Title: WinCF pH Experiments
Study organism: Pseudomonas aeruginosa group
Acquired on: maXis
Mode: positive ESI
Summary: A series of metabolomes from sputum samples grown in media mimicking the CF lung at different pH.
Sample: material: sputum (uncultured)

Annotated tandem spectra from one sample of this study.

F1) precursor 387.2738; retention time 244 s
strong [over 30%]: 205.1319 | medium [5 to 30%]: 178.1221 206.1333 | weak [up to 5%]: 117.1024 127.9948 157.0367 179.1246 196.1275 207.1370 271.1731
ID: Composition C20H36N4NaO2+; not identified further.
Peak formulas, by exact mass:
- 178.1221: C11H16NO+

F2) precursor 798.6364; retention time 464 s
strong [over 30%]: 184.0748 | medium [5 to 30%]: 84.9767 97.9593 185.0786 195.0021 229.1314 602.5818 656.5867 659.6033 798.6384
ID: Level 3: PC O-38:3 | C46H88NO7P | [M+H]+. Sum composition; the individual chains are not resolved.
Peak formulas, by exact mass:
- 184.0748: C12H10NO+
- 798.6384: C46H89NO7P+ precursor

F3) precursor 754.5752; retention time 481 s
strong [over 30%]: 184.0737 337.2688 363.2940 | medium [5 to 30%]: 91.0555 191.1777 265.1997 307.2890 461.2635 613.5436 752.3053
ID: Level 4: C43H81NO7P+.
Peak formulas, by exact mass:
- 184.0737: C5H15NO4P+
- 363.2940: C26H37N+•
- 461.2635: C23H42O7P+

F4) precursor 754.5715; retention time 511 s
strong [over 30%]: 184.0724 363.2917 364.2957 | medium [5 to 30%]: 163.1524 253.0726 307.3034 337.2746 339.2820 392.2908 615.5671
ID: Formula only (level 4): ion C43H81NO7P+; adduct uncertain.
Peak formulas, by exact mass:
- 184.0724: C5H15NO4P+
- 337.2746: C21H37O3+
- 363.2917: C26H37N+•
- 392.2908: C20H43NO4P+
- 615.5671: C41H75O3+ loss of C2H6NO4P

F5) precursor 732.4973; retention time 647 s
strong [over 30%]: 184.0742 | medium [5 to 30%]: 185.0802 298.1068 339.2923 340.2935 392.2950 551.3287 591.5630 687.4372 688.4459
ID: [M+H]+ of PC O-34:8, C42H70NO7P (rule-based lipid annotation). Only the total of carbons and double bonds is known.
Peak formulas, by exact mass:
- 184.0742: C5H15NO4P+
- 298.1068: C17H16NO4+
- 339.2923: C24H37N+•
- 392.2950: C27H38NO+
- 687.4372: C40H64O7P+ loss of C2H7N
- 688.4459: C40H65O7P+•
